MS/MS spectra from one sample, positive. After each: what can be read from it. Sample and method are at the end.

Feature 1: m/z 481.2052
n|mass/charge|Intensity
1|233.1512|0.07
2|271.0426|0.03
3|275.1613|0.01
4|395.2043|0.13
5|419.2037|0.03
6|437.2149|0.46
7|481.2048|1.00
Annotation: Ion C22H34NaO10+, likely [M+Na]+ of C22H34O10; structure open. Observed at 5.1 min.
Possible structures for C22H34O10 [M+Na]+ (probability): CC1=CC(=O)CC(C)(C)C1CCC(C)OC1OC(COC(=O)CC(=O)O)C(O)C(O)C1O, p=35%; none of these, p=65%
Fragment ions: 233.1512 C13H22NaO2+; 271.0426 C9H12NaO8+; 395.2043 C19H32NaO7+ (C3H2O3 lost); 419.2037 C21H32NaO7+ (CH2O3 lost); 437.2149 C21H34NaO8+ (CO2 lost); 481.2048 C22H34NaO10+ precursor

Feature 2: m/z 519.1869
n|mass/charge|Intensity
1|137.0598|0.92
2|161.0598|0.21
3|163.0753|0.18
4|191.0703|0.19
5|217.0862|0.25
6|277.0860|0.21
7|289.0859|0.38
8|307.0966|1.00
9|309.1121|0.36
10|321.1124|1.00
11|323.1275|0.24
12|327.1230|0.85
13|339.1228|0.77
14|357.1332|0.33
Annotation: Composition C26H31O11+; not identified further. Observed at 5.1 min.
Fragment ions: 137.0598 C8H9O2+; 161.0598 C10H9O2+; 163.0753 C10H11O2+; 191.0703 C11H11O3+; 217.0862 C13H13O3+; 277.0860 C18H13O3+; 307.0966 C19H15O4+; 309.1121 C19H17O4+; 321.1124 C20H17O4+; 323.1275 C20H19O4+; 327.1230 C19H19O5+; 339.1228 C20H19O5+; 357.1332 C20H21O6+

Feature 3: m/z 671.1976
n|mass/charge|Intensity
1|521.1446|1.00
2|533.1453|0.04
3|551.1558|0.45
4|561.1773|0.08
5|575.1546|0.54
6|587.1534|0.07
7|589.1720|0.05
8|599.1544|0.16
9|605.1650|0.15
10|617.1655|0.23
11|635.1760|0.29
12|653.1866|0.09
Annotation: Ion C33H35O15+, likely [M+H]+ of C33H34O15; structure open. Observed at 5.1 min.
Fragment ions: 521.1446 C28H25O10+; 533.1453 C29H25O10+; 551.1558 C29H27O11+; 561.1773 C31H29O10+; 575.1546 C31H27O11+ (C2H8O4 lost); 587.1534 C32H27O11+ (CH8O4 lost); 589.1720 C32H29O11+ (CH6O4 lost); 599.1544 C33H27O11+ (H8O4 lost); 605.1650 C32H29O12+ (CH6O3 lost); 617.1655 C33H29O12+ (3 H2O lost); 635.1760 C33H31O13+ (2 H2O lost); 653.1866 C33H33O14+ (H2O lost)

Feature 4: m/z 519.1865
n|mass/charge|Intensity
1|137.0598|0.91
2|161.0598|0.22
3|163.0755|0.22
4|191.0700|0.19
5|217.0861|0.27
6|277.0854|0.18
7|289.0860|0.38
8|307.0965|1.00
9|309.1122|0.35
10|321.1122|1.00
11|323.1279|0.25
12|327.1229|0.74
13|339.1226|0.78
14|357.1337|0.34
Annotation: Composition C26H31O11+; not identified further. Observed at 5.1 min.
Fragment ions: 137.0598 C8H9O2+; 161.0598 C10H9O2+; 163.0755 C10H11O2+; 191.0700 C11H11O3+; 217.0861 C13H13O3+; 277.0854 C18H13O3+; 307.0965 C19H15O4+; 309.1122 C19H17O4+; 321.1122 C20H17O4+; 323.1279 C20H19O4+; 327.1229 C19H19O5+; 339.1226 C20H19O5+; 357.1337 C20H21O6+

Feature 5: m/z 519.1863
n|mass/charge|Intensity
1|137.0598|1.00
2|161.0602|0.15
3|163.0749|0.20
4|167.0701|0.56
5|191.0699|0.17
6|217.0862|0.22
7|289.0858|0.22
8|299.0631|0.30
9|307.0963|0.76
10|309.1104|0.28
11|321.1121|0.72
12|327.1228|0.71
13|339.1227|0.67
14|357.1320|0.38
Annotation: Composition C26H31O11+; not identified further. Observed at 5.2 min.
Fragment ions: 137.0598 C8H9O2+; 161.0602 C10H9O2+; 163.0749 C10H11O2+; 167.0701 C9H11O3+; 191.0699 C11H11O3+; 217.0862 C13H13O3+; 307.0963 C19H15O4+; 321.1121 C20H17O4+; 327.1228 C19H19O5+; 339.1227 C20H19O5+

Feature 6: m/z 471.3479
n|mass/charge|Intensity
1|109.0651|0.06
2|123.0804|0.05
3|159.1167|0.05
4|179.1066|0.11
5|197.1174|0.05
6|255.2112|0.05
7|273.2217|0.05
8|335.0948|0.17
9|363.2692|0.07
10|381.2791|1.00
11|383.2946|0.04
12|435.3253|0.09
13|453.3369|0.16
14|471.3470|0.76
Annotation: Composition C30H47O4+; not identified further. Observed at 5.2 min.
Fragment ions: 109.0651 C7H9O+; 123.0804 C8H11O+; 159.1167 C12H15+; 179.1066 C11H15O2+; 197.1174 C11H17O3+; 255.2112 C19H27+; 273.2217 C19H29O+; 381.2791 C26H37O2+ (C4H10O2 lost); 435.3253 C30H43O2+ (2 H2O lost); 453.3369 C30H45O3+ (H2O lost); 471.3470 C30H47O4+ precursor

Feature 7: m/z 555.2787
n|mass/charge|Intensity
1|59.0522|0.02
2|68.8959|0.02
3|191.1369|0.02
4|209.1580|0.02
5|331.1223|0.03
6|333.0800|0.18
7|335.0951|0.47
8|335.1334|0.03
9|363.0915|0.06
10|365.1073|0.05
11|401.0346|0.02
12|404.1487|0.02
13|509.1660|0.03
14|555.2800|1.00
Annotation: Ion C26H44NaO11+, likely [M+Na]+ of C26H44O11; structure open. Observed at 5.2 min.
Fragment ions: 333.0800 C11H18NaO10+; 335.0951 C11H20NaO10+; 335.1334 C14H23O9+; 555.2800 C26H44NaO11+ precursor

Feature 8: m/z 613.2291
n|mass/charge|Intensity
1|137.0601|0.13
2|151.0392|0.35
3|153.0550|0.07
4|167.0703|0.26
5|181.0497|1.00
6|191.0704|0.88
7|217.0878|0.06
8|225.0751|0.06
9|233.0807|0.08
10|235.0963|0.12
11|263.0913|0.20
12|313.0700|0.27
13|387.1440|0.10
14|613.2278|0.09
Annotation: Ion C32H37O12+, likely [M+H]+ of C32H36O12; structure open. Class: Furanoid lignans. Observed at 5.3 min.
Fragment ions: 137.0601 C8H9O2+; 151.0392 C8H7O3+; 153.0550 C8H9O3+; 167.0703 C9H11O3+; 181.0497 C9H9O4+; 191.0704 C11H11O3+; 225.0751 C11H13O5+; 233.0807 C13H13O4+; 235.0963 C13H15O4+; 263.0913 C14H15O5+; 313.0700 C17H13O6+; 387.1440 C21H23O7+; 613.2278 C32H37O12+ precursor

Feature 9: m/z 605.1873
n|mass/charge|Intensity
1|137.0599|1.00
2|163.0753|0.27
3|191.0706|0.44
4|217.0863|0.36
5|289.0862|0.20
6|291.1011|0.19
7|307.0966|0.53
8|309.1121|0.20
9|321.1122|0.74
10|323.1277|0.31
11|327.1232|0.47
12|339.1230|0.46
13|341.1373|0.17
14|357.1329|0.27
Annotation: Ion C29H33O14+, likely [M+H]+ of C29H32O14; structure open. Observed at 5.3 min.
Fragment ions: 137.0599 C8H9O2+; 163.0753 C10H11O2+; 191.0706 C11H11O3+; 217.0863 C13H13O3+; 289.0862 C19H13O3+; 291.1011 C19H15O3+; 307.0966 C19H15O4+; 309.1121 C19H17O4+; 321.1122 C20H17O4+; 323.1277 C20H19O4+; 327.1232 C19H19O5+; 339.1230 C20H19O5+; 357.1329 C20H21O6+

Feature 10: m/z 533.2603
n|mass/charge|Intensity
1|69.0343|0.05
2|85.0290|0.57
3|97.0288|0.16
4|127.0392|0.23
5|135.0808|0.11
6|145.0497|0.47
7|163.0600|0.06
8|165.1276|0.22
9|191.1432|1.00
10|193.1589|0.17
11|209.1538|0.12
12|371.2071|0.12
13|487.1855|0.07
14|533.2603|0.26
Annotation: Composition C25H41O12+; not identified further. Observed at 5.4 min.
Fragment ions: 69.0343 C4H5O+; 85.0290 C4H5O2+; 97.0288 C5H5O2+; 127.0392 C6H7O3+; 135.0808 C9H11O+; 145.0497 C6H9O4+; 163.0600 C6H11O5+; 165.1276 C11H17O+; 191.1432 C13H19O+; 193.1589 C13H21O+; 209.1538 C13H21O2+; 371.2071 C19H31O7+; 533.2603 C25H41O12+ precursor

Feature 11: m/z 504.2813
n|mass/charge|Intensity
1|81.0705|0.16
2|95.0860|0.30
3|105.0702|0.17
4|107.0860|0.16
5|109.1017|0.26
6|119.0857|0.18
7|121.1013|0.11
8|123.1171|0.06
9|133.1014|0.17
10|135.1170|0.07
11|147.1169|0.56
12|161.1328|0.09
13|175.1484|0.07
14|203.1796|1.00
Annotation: Ion C24H42NO10+, likely [M+NH4]+ of C24H38O10; structure open. Class: Prenol lipids. Observed at 5.4 min.
Fragment ions: 81.0705 C6H9+; 95.0860 C7H11+; 105.0702 C8H9+; 107.0860 C8H11+; 109.1017 C8H13+; 119.0857 C9H11+; 121.1013 C9H13+; 123.1171 C9H15+; 133.1014 C10H13+; 135.1170 C10H15+; 147.1169 C11H15+; 161.1328 C12H17+; 175.1484 C13H19+; 203.1796 C15H23+

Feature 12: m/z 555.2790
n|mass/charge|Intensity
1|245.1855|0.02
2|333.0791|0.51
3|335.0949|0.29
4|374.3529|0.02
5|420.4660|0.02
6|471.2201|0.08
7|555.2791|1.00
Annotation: Ion C26H44NaO11+, likely [M+Na]+ of C26H44O11; structure open. Class: Prenol lipids. Observed at 5.4 min.
Fragment ions: 333.0791 C11H18NaO10+; 335.0949 C11H20NaO10+; 471.2201 C21H36NaO10+ (C5H8O lost); 555.2791 C26H44NaO11+ precursor

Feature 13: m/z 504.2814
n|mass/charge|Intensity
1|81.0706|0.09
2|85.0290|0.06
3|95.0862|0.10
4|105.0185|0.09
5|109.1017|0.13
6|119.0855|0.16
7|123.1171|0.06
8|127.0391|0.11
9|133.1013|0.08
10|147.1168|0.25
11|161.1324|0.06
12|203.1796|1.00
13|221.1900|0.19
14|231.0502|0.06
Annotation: Ion C24H42NO10+, likely [M+NH4]+ of C24H38O10; structure open. Class: Prenol lipids. Observed at 5.4 min.
Fragment ions: 81.0706 C6H9+; 85.0290 C4H5O2+; 95.0862 C7H11+; 105.0185 C3H5O4+; 109.1017 C8H13+; 119.0855 C9H11+; 123.1171 C9H15+; 127.0391 C6H7O3+; 133.1013 C10H13+; 147.1168 C11H15+; 161.1324 C12H17+; 203.1796 C15H23+; 221.1900 C15H25O+; 231.0502 C9H11O7+

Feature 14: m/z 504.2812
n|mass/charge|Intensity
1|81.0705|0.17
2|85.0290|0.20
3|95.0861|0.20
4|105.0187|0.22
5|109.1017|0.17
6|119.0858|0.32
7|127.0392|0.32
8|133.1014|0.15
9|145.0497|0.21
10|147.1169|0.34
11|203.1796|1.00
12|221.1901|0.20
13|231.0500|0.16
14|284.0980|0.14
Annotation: Ion C24H42NO10+, likely [M+NH4]+ of C24H38O10; structure open. Class: Prenol lipids. Observed at 5.4 min.
Fragment ions: 81.0705 C6H9+; 85.0290 C4H5O2+; 95.0861 C7H11+; 105.0187 C3H5O4+; 109.1017 C8H13+; 119.0858 C9H11+; 127.0392 C6H7O3+; 133.1014 C10H13+; 145.0497 C6H9O4+; 147.1169 C11H15+; 203.1796 C15H23+; 221.1901 C15H25O+; 231.0500 C9H11O7+; 284.0980 C9H18NO9+

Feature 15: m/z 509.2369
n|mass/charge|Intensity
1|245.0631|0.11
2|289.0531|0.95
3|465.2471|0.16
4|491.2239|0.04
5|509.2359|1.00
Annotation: Ion C24H38NaO10+, likely [M+Na]+ of C24H38O10; structure open. Observed at 5.4 min.
Fragment ions: 245.0631 C8H14NaO7+; 289.0531 C9H14NaO9+; 465.2471 C23H38NaO8+ (CO2 lost); 509.2359 C24H38NaO10+ precursor

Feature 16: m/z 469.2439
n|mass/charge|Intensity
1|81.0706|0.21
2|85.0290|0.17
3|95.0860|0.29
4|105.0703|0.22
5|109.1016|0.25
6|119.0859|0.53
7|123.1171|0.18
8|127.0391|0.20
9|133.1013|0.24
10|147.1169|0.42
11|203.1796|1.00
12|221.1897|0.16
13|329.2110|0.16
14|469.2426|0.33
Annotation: Composition C24H37O9+; not identified further. Observed at 5.4 min.
Fragment ions: 81.0706 C6H9+; 85.0290 C4H5O2+; 95.0860 C7H11+; 105.0703 C8H9+; 109.1016 C8H13+; 119.0859 C9H11+; 123.1171 C9H15+; 127.0391 C6H7O3+; 133.1013 C10H13+; 147.1169 C11H15+; 203.1796 C15H23+; 221.1897 C15H25O+; 329.2110 C21H29O3+; 469.2426 C24H37O9+ precursor

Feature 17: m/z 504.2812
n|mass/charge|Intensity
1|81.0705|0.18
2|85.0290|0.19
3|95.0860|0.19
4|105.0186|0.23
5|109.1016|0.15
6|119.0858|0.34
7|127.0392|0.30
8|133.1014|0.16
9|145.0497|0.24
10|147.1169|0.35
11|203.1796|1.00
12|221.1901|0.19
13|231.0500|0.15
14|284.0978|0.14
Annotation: Ion C24H42NO10+, likely [M+NH4]+ of C24H38O10; structure open. Class: Prenol lipids. Observed at 5.4 min.
Fragment ions: 81.0705 C6H9+; 85.0290 C4H5O2+; 95.0860 C7H11+; 105.0186 C3H5O4+; 109.1016 C8H13+; 119.0858 C9H11+; 127.0392 C6H7O3+; 133.1014 C10H13+; 145.0497 C6H9O4+; 147.1169 C11H15+; 203.1796 C15H23+; 221.1901 C15H25O+; 231.0500 C9H11O7+; 284.0978 C9H18NO9+

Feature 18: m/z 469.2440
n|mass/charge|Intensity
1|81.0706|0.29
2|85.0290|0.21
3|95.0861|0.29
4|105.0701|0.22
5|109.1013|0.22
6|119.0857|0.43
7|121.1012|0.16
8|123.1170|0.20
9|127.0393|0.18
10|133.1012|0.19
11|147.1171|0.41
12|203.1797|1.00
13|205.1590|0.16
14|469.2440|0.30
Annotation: Best ion formula, uncertain: C24H37O9+. Observed at 5.4 min.
Fragment ions: 81.0706 C6H9+; 85.0290 C4H5O2+; 95.0861 C7H11+; 105.0701 C8H9+; 109.1013 C8H13+; 119.0857 C9H11+; 121.1012 C9H13+; 123.1170 C9H15+; 127.0393 C6H7O3+; 133.1012 C10H13+; 147.1171 C11H15+; 203.1797 C15H23+; 205.1590 C14H21O+; 469.2440 C24H37O9+ precursor

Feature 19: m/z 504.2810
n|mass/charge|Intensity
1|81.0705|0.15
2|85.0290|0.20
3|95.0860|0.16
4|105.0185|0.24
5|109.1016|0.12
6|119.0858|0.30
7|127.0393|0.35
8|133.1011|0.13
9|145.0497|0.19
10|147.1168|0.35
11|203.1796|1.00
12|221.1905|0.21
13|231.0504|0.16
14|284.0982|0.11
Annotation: Ion C24H42NO10+, likely [M+NH4]+ of C24H38O10; structure open. Class: Prenol lipids. Observed at 5.5 min.
Fragment ions: 81.0705 C6H9+; 85.0290 C4H5O2+; 95.0860 C7H11+; 105.0185 C3H5O4+; 109.1016 C8H13+; 119.0858 C9H11+; 127.0393 C6H7O3+; 133.1011 C10H13+; 145.0497 C6H9O4+; 147.1168 C11H15+; 203.1796 C15H23+; 221.1905 C15H25O+; 231.0504 C9H11O7+; 284.0982 C9H18NO9+

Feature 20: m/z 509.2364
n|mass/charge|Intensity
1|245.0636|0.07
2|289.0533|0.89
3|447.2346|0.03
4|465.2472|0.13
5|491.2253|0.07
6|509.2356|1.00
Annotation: Ion C24H38NaO10+, likely [M+Na]+ of C24H38O10; structure open. Observed at 5.5 min.
Fragment ions: 245.0636 C8H14NaO7+; 289.0533 C9H14NaO9+; 465.2472 C23H38NaO8+ (CO2 lost); 491.2253 C24H36NaO9+ (H2O lost); 509.2356 C24H38NaO10+ precursor

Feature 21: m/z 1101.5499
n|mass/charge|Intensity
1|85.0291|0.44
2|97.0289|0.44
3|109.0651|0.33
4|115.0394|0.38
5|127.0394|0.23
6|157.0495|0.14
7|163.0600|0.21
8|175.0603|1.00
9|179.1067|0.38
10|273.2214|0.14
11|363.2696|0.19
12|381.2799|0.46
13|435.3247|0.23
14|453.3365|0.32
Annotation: Composition C54H85O23+; not identified further. Observed at 5.5 min.
Fragment ions: 85.0291 C4H5O2+; 97.0289 C5H5O2+; 109.0651 C7H9O+; 115.0394 C5H7O3+; 127.0394 C6H7O3+; 157.0495 C7H9O4+; 163.0600 C6H11O5+; 175.0603 C7H11O5+; 179.1067 C11H15O2+; 273.2214 C19H29O+; 363.2696 C26H35O+; 381.2799 C26H37O2+; 435.3247 C30H43O2+; 453.3365 C30H45O3+

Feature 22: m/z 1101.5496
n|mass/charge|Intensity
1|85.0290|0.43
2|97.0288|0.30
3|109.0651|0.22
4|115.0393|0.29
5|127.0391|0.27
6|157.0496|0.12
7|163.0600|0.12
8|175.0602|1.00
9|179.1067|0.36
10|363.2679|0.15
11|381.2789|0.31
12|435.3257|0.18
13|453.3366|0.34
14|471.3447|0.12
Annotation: Composition C54H85O23+; not identified further. Observed at 5.5 min.
Fragment ions: 85.0290 C4H5O2+; 97.0288 C5H5O2+; 109.0651 C7H9O+; 115.0393 C5H7O3+; 127.0391 C6H7O3+; 157.0496 C7H9O4+; 163.0600 C6H11O5+; 175.0602 C7H11O5+; 179.1067 C11H15O2+; 363.2679 C26H35O+; 381.2789 C26H37O2+; 435.3257 C30H43O2+; 453.3366 C30H45O3+

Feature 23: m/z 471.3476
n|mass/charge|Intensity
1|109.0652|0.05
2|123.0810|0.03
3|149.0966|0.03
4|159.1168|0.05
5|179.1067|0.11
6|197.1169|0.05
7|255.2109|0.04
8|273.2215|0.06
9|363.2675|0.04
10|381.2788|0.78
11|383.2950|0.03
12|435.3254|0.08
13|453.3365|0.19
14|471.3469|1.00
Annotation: Composition C30H47O4+; not identified further. Observed at 5.5 min.
Fragment ions: 109.0652 C7H9O+; 123.0810 C8H11O+; 149.0966 C10H13O+; 159.1168 C12H15+; 179.1067 C11H15O2+; 197.1169 C11H17O3+; 255.2109 C19H27+; 273.2215 C19H29O+; 381.2788 C26H37O2+ (C4H10O2 lost); 435.3254 C30H43O2+ (2 H2O lost); 453.3365 C30H45O3+ (H2O lost); 471.3469 C30H47O4+ precursor

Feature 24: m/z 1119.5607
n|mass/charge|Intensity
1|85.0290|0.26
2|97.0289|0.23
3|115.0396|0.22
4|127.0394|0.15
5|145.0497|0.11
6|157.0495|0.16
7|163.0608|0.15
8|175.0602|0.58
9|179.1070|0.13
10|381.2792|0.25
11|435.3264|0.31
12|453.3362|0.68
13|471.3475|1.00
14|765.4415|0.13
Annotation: Composition C54H87O24+; not identified further. Observed at 5.5 min.
Fragment ions: 85.0290 C4H5O2+; 97.0289 C5H5O2+; 115.0396 C5H7O3+; 127.0394 C6H7O3+; 145.0497 C6H9O4+; 157.0495 C7H9O4+; 163.0608 C6H11O5+; 175.0602 C7H11O5+; 179.1070 C11H15O2+; 381.2792 C26H37O2+; 435.3264 C30H43O2+; 453.3362 C30H45O3+; 471.3475 C30H47O4+; 765.4415 C41H65O13+

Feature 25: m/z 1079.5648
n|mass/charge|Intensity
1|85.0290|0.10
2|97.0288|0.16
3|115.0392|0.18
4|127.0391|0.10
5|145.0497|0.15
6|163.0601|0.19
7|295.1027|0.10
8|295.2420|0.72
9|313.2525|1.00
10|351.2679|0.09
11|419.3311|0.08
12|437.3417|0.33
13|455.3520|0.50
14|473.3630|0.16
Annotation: Composition C52H87O23+; not identified further. Observed at 5.5 min.
Fragment ions: 85.0290 C4H5O2+; 97.0288 C5H5O2+; 115.0392 C5H7O3+; 127.0391 C6H7O3+; 145.0497 C6H9O4+; 163.0601 C6H11O5+; 295.1027 C11H19O9+; 295.2420 C22H31+; 313.2525 C22H33O+; 351.2679 C25H35O+; 419.3311 C30H43O+; 437.3417 C30H45O2+; 455.3520 C30H47O3+; 473.3630 C30H49O4+

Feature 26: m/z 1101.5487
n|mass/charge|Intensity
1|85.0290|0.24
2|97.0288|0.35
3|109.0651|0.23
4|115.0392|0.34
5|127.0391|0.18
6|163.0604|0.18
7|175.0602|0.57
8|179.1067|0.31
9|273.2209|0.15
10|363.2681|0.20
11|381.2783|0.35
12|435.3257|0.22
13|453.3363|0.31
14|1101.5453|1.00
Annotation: Composition C52H86NaO23+; not identified further. Another ion of the same compound would help confirm this. Observed at 5.5 min.
Fragment ions: 85.0290 C4H5O2+; 97.0288 C5H5O2+; 109.0651 C7H9O+; 115.0392 C5H7O3+; 127.0391 C6H7O3+; 163.0604 C6H11O5+; 175.0602 C7H11O5+; 179.1067 C11H15O2+; 273.2209 C19H29O+; 363.2681 C26H35O+; 435.3257 C30H43O2+; 1101.5453 C52H86NaO23+ precursor

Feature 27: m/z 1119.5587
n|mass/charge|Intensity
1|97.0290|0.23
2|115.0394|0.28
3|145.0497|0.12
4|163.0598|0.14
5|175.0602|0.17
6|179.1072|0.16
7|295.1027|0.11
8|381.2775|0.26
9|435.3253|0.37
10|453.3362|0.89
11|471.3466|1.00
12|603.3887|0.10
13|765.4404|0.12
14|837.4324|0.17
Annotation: Composition C54H87O24+; not identified further. Observed at 5.5 min.
Fragment ions: 97.0290 C5H5O2+; 115.0394 C5H7O3+; 145.0497 C6H9O4+; 163.0598 C6H11O5+; 175.0602 C7H11O5+; 179.1072 C11H15O2+; 295.1027 C11H19O9+; 435.3253 C30H43O2+; 453.3362 C30H45O3+; 471.3466 C30H47O4+; 765.4404 C41H65O13+; 837.4324 C36H69O21+

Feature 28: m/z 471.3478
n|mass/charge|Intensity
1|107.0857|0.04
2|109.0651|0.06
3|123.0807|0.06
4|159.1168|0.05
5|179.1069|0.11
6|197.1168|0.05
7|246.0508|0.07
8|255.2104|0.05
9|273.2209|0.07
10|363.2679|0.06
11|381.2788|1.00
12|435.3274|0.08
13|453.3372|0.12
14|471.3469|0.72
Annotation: Composition C30H47O4+; not identified further. Observed at 5.5 min.
Fragment ions: 107.0857 C8H11+; 109.0651 C7H9O+; 123.0807 C8H11O+; 159.1168 C12H15+; 179.1069 C11H15O2+; 197.1168 C11H17O3+; 255.2104 C19H27+; 273.2209 C19H29O+; 381.2788 C26H37O2+ (C4H10O2 lost); 435.3274 C30H43O2+ (2 H2O lost); 453.3372 C30H45O3+ (H2O lost); 471.3469 C30H47O4+ precursor

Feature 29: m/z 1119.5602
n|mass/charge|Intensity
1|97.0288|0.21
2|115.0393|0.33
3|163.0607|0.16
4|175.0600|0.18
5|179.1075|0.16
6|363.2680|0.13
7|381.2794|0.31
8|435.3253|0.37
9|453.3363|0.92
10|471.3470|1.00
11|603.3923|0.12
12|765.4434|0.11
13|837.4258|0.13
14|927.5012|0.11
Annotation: Composition C54H87O24+; not identified further. Observed at 5.5 min.
Fragment ions: 97.0288 C5H5O2+; 115.0393 C5H7O3+; 163.0607 C6H11O5+; 175.0600 C7H11O5+; 179.1075 C11H15O2+; 363.2680 C26H35O+; 381.2794 C26H37O2+; 435.3253 C30H43O2+; 453.3363 C30H45O3+; 471.3470 C30H47O4+; 765.4434 C41H65O13+; 837.4258 C43H65O16+; 927.5012 C40H79O23+

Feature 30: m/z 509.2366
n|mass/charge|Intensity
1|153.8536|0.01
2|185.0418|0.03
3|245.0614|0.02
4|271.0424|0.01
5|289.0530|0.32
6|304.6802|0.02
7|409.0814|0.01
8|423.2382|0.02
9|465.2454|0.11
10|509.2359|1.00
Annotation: Ion C24H38NaO10+, likely [M+Na]+ of C24H38O10; structure open. Observed at 5.5 min.
Fragment ions: 185.0418 C6H10NaO5+; 271.0424 C9H12NaO8+; 289.0530 C9H14NaO9+; 423.2382 C23H35O7+ (CH3NaO3 lost); 465.2454 C23H38NaO8+ (CO2 lost); 509.2359 C24H38NaO10+ precursor

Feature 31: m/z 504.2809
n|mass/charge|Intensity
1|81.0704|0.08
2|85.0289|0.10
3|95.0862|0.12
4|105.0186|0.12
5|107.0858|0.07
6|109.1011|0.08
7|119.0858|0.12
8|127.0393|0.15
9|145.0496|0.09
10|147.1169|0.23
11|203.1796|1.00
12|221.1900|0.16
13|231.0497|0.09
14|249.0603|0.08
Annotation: Ion C24H42NO10+, likely [M+NH4]+ of C24H38O10; structure open. Class: Prenol lipids. Observed at 5.5 min.
Fragment ions: 81.0704 C6H9+; 85.0289 C4H5O2+; 95.0862 C7H11+; 105.0186 C3H5O4+; 107.0858 C8H11+; 109.1011 C8H13+; 119.0858 C9H11+; 127.0393 C6H7O3+; 145.0496 C6H9O4+; 147.1169 C11H15+; 203.1796 C15H23+; 221.1900 C15H25O+; 231.0497 C9H11O7+; 249.0603 C9H13O8+

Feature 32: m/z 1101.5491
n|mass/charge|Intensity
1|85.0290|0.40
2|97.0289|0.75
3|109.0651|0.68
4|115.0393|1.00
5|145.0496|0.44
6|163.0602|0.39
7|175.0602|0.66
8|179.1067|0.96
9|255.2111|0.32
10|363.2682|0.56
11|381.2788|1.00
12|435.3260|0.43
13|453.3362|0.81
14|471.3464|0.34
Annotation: Composition C54H85O23+; not identified further. Observed at 5.5 min.
Fragment ions: 85.0290 C4H5O2+; 97.0289 C5H5O2+; 109.0651 C7H9O+; 115.0393 C5H7O3+; 145.0496 C6H9O4+; 163.0602 C6H11O5+; 175.0602 C7H11O5+; 179.1067 C11H15O2+; 255.2111 C19H27+; 363.2682 C26H35O+; 381.2788 C26H37O2+; 435.3260 C30H43O2+; 453.3362 C30H45O3+; 471.3464 C30H47O4+

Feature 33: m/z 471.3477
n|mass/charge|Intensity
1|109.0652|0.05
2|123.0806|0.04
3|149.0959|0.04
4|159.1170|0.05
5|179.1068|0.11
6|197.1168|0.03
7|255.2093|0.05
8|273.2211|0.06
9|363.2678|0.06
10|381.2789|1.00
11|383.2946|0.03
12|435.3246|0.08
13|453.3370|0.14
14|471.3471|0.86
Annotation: Composition C30H47O4+; not identified further. Observed at 5.5 min.
Fragment ions: 109.0652 C7H9O+; 149.0959 C10H13O+; 159.1170 C12H15+; 179.1068 C11H15O2+; 273.2211 C19H29O+; 381.2789 C26H37O2+ (C4H10O2 lost); 435.3246 C30H43O2+ (2 H2O lost); 453.3370 C30H45O3+ (H2O lost); 471.3471 C30H47O4+ precursor

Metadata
Species: Ratibida pinnata
Instrument: Orbitrap Fusion
Material: stem
Setting: botanical garden, adult live plants
Data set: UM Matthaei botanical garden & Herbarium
